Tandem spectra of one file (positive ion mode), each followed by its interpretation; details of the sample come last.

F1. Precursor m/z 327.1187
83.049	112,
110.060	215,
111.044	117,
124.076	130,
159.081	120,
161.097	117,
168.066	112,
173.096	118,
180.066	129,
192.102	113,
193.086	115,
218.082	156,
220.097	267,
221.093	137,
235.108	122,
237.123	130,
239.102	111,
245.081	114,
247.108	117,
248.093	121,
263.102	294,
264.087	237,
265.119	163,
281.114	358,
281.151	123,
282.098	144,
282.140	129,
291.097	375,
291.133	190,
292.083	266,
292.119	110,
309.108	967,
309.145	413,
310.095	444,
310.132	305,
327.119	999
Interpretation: Fragment formulas: 309.108 C14H17N2O6+, 281.114 C13H17N2O5+. The ion is C14H19N2O7+. RT 1.3 min.

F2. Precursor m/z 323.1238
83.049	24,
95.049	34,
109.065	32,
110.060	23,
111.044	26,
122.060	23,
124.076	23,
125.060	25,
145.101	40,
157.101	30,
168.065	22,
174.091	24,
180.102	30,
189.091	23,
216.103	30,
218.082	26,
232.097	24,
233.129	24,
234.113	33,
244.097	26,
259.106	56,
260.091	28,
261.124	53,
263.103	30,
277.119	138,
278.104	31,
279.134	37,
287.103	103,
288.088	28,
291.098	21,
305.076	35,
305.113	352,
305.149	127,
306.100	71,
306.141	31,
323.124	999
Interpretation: Assigned ions: 305.113 C15H17N2O5+, 277.119 C14H17N2O4+. The ion is C15H19N2O6+. RT 1.4 min.

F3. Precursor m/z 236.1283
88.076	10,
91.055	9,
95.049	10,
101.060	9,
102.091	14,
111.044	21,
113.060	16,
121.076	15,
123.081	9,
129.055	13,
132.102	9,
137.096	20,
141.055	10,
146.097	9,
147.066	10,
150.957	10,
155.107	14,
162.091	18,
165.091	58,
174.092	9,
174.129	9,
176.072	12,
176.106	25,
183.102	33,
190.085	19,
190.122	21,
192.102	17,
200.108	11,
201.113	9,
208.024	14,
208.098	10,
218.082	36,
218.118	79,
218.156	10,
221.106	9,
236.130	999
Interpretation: Fragment formulas: 218.118 C13H16NO2+, 190.122 C12H16NO+, 183.102 C10H15O3+, 176.106 C11H14NO+, 165.091 C10H13O2+, 111.044 C6H7O2+. The ion is C13H18NO3+. RT 1.4 min.

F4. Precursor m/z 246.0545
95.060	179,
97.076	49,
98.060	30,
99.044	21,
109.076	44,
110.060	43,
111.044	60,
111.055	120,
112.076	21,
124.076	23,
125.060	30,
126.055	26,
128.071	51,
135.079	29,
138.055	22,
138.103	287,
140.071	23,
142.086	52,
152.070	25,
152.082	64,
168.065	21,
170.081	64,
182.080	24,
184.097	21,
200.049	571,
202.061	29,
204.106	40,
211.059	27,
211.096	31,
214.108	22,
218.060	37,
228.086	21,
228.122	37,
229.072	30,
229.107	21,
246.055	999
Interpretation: Tentative composition C8H12N3O4S+. RT 1.4 min.

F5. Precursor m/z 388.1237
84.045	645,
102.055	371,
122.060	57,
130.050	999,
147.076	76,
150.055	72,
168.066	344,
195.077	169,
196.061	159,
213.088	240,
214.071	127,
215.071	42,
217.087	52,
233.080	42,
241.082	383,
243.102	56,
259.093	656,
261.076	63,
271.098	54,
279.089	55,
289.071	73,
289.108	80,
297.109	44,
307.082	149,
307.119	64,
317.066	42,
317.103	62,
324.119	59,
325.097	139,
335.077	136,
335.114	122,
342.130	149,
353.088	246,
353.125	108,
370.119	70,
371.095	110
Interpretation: Assigned ions: 353.088 C16H17O9+, 196.061 C9H10NO4+, 168.066 C8H10NO3+. The ion is C16H22NO10+. RT 1.5 min.

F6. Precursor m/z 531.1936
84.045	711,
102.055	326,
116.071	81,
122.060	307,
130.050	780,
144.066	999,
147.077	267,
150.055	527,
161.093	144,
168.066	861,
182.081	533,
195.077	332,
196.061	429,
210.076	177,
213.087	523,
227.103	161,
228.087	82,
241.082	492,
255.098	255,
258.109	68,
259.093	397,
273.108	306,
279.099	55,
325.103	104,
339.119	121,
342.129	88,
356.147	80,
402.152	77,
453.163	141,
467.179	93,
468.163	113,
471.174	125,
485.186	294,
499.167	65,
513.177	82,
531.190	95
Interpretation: Fragment formulas: 168.066 C8H10NO3+, 144.066 C6H10NO3+, 130.050 C5H8NO3+, 84.045 C4H6NO+. C21H31N4O12+; most likely C21H30N4O12 as [M+H]+. No structure assigned. Class: Carboxylic acids and derivatives. RT 1.5 min.

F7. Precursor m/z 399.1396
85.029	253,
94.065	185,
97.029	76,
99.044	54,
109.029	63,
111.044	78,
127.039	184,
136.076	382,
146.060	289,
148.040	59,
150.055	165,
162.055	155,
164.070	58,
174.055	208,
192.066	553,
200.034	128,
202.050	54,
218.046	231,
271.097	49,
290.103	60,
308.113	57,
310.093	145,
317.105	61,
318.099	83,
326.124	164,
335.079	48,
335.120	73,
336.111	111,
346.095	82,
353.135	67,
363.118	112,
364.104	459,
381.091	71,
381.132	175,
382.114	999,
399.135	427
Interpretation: Fragments: 382.114 C17H20NO9+, 364.104 C17H18NO8+, 192.066 C10H10NO3+, 136.076 C8H10NO+. C17H23N2O9+; most likely C17H22N2O9 as [M+H]+. No structure assigned. Class: Organooxygen compounds. RT 1.5 min.

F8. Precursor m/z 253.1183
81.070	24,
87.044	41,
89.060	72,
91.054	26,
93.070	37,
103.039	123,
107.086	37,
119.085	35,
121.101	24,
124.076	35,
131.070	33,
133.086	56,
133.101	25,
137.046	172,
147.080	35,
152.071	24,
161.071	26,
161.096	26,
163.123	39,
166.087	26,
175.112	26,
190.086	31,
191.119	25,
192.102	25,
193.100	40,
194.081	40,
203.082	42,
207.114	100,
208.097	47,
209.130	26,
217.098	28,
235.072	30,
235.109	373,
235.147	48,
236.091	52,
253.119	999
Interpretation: Peaks explained: 235.109 C12H15N2O3+, 208.097 C11H14NO3+, 203.082 C11H11N2O2+, 133.086 C6H13O3+, 103.039 C4H7O3+, 89.060 C4H9O2+. The ion is C12H17N2O4+. RT 1.6 min.

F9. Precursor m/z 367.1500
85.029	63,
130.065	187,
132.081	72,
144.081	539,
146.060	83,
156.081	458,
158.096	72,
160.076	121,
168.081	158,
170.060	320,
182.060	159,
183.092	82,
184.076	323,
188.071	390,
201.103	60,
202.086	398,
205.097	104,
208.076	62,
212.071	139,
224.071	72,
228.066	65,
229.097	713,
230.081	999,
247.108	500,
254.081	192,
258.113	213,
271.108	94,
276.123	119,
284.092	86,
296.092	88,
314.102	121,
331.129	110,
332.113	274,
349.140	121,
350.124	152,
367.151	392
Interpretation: Fragment formulas: 230.081 C13H12NO3+, 229.097 C13H13N2O2+. Ion C17H23N2O7+; neutral C17H22N2O7, RDBE 8; structure open. RT 1.6 min.

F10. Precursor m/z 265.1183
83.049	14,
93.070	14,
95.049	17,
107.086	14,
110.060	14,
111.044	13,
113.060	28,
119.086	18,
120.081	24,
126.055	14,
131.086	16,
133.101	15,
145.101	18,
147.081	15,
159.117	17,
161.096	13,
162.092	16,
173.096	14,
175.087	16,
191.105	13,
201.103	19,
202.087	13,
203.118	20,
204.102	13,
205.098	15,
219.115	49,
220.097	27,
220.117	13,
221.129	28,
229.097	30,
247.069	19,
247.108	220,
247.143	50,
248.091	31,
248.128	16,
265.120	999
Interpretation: Fragment formulas: 248.091 C13H14NO4+, 247.108 C13H15N2O3+, 229.097 C13H13N2O2+. The ion is C13H17N2O4+. RT 1.6 min.

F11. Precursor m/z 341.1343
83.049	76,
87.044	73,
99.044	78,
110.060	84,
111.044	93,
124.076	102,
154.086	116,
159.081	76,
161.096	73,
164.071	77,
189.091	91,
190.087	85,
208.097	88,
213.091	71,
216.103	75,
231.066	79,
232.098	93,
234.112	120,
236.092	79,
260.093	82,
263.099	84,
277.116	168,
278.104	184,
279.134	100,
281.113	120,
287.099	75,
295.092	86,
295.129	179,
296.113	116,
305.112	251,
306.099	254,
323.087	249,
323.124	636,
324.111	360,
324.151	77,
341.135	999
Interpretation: Peaks explained: 323.124 C15H19N2O6+, 306.099 C15H16NO6+, 295.129 C14H19N2O5+, 281.113 C13H17N2O5+, 234.112 C13H16NO3+, 154.086 C8H12NO2+. The ion is C15H21N2O7+. RT 1.6 min.

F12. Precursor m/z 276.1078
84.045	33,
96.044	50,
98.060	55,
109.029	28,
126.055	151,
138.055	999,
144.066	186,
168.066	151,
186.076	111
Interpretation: Assigned ions: 144.066 C6H10NO3+, 138.055 C7H8NO2+. The ion is C11H18NO7+. Class: Organooxygen compounds. RT 1.6 min.

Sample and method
Source given for the study: environmental samples
Instrument: Q Exactive
Preparation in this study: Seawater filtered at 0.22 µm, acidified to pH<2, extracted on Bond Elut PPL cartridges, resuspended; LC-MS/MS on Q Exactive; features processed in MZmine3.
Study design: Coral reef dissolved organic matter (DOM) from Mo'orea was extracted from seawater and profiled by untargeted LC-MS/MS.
Method: Q Exactive LC-MS/MS, PPL extract
Material: seawater DOM (PPL extract)
Setting: coral reef, Mo'orea
Project: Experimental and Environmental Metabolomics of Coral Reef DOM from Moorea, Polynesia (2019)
